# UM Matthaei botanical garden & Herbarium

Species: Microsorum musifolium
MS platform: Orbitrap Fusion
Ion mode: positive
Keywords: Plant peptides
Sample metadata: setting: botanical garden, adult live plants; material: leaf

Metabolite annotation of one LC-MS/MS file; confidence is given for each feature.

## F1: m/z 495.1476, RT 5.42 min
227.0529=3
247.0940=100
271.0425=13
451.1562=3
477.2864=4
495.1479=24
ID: C21H28NaO12+; most likely C21H28O12 as [M+Na]+. No structure assigned. Estimated probability 0.99.

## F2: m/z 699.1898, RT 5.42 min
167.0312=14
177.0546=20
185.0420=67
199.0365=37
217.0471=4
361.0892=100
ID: Composition C32H36NaO16+; not identified further. Class: Cinnamic acids and derivatives. Estimated probability 0.95.

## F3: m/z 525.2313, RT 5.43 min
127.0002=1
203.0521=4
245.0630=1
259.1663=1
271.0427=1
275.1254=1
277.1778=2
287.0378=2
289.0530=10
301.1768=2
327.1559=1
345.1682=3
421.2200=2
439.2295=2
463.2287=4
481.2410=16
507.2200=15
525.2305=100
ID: C24H38NaO11+; most likely C24H38O11 as [M+Na]+. No structure assigned. Estimated probability 0.91.

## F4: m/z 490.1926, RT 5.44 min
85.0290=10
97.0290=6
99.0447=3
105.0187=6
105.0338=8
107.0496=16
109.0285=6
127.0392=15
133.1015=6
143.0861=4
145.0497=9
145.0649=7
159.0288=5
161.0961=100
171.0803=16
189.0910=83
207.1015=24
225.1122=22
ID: C21H32NO12+; most likely C21H28O12 as [M+NH4]+. No structure assigned. Estimated probability 0.96.

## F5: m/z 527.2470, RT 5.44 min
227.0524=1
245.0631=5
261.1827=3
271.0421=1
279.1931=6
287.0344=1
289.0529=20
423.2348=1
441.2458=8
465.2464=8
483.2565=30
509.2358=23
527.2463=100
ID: C24H40NaO11+; most likely C24H40O11 as [M+Na]+. No structure assigned. Estimated probability 0.74.

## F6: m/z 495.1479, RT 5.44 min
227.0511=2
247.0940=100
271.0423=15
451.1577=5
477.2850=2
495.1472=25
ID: C21H28NaO12+; most likely C21H28O12 as [M+Na]+. No structure assigned. Estimated probability 0.99.

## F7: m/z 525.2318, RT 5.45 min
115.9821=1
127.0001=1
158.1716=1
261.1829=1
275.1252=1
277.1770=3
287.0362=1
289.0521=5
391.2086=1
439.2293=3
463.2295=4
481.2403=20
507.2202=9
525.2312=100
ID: C24H38NaO11+; most likely C24H38O11 as [M+Na]+. No structure assigned. Estimated probability 0.93.

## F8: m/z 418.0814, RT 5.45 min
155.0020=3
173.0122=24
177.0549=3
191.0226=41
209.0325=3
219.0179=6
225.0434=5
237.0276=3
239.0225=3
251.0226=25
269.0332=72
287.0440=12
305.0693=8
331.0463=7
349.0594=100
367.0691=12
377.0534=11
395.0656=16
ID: Unassigned.

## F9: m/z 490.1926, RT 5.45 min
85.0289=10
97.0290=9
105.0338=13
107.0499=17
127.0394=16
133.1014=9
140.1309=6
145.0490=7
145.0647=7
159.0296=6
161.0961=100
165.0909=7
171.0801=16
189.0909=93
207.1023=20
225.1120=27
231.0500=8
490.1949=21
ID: C21H32NO12+; most likely C21H28O12 as [M+NH4]+. No structure assigned. Estimated probability 0.95.

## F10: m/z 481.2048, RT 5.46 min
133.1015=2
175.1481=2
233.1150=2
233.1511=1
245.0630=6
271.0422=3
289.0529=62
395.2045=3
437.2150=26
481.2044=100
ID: C22H34NaO10+; most likely C22H34O10 as [M+Na]+. No structure assigned. Estimated probability 0.97.
Chance of each structure for C22H34O10 [M+Na]+: CC1=CC(O)CC(C)(C)C1C=CC(C)OC1OC(COC(=O)CC(=O)O)C(O)C(O)C1O (in silico) 0.10; CC1=C(C=CC(C)O)C(C)(C)CC(OC2OC(COC(=O)CC(=O)O)C(O)C(O)C2O)C1 (in silico) 0.04; not listed 0.86

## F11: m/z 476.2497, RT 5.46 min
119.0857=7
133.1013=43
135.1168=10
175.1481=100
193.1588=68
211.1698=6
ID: C22H38NO10+; most likely C22H34O10 as [M+NH4]+. No structure assigned. Estimated probability 0.95.
Chance of each structure for C22H34O10 [M+NH4]+: CC1=CC(=O)CC(C)(C)C1CCC(C)OC1OC(COC(=O)CC(=O)O)C(O)C(O)C1O 0.26; not listed 0.74

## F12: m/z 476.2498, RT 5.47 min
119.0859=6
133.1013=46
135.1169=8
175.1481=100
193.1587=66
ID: C22H38NO10+; most likely C22H34O10 as [M+NH4]+. No structure assigned. Estimated probability 0.96.
Chance of each structure for C22H34O10 [M+NH4]+: CC1=CC(=O)CC(C)(C)C1CCC(C)OC1OC(COC(=O)CC(=O)O)C(O)C(O)C1O 0.26; not listed 0.74

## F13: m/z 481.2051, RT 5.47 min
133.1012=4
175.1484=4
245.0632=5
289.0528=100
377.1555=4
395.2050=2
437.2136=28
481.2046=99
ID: C22H34NaO10+; most likely C22H34O10 as [M+Na]+. No structure assigned. Estimated probability 0.96.
Chance of each structure for C22H34O10 [M+Na]+: CC1=CC(O)CC(C)(C)C1C=CC(C)OC1OC(COC(=O)CC(=O)O)C(O)C(O)C1O (in silico) 0.10; CC1=C(C=CC(C)O)C(C)(C)CC(OC2OC(COC(=O)CC(=O)O)C(O)C(O)C2O)C1 (in silico) 0.04; not listed 0.86

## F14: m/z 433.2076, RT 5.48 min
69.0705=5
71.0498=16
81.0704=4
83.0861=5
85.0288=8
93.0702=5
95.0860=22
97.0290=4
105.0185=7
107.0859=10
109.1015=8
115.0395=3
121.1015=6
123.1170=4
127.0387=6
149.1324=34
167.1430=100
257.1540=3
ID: C20H33O10+; most likely C20H32O10 as [M+H]+. No structure assigned. Estimated probability 0.82.

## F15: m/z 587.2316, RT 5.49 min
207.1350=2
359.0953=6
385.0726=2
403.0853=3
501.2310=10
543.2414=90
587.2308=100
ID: C25H40NaO14+; most likely C25H40O14 as [M+Na]+. No structure assigned. Estimated probability 0.99.

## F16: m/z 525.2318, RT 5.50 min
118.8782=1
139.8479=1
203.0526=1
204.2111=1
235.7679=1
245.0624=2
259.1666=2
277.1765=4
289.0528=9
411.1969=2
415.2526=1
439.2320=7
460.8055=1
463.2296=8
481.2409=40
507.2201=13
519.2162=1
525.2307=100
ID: C24H38NaO11+; most likely C24H38O11 as [M+Na]+. No structure assigned. Estimated probability 0.95.

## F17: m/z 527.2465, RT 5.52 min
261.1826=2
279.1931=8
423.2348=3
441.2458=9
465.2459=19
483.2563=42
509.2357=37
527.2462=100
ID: C24H40NaO11+; most likely C24H40O11 as [M+Na]+. No structure assigned. Estimated probability 0.74.

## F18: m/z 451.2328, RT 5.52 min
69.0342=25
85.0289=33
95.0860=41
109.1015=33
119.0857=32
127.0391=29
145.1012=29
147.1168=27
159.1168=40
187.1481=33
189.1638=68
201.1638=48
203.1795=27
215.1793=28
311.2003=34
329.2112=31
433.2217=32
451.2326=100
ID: Ion formula probably C24H35O8+. Estimated probability 0.82.

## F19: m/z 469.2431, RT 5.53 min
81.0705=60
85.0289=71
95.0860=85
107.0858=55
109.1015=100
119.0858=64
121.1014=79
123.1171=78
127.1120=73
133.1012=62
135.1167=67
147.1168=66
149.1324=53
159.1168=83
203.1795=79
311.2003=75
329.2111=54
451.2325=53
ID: Ion formula probably C24H37O9+. Estimated probability 0.86.

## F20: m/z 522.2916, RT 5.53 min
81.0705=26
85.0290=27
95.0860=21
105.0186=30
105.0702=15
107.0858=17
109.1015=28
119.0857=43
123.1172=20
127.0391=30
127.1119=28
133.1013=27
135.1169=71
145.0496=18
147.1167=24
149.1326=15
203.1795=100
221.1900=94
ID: C24H44NO11+; most likely C24H40O11 as [M+NH4]+. No structure assigned. Estimated probability 0.94.
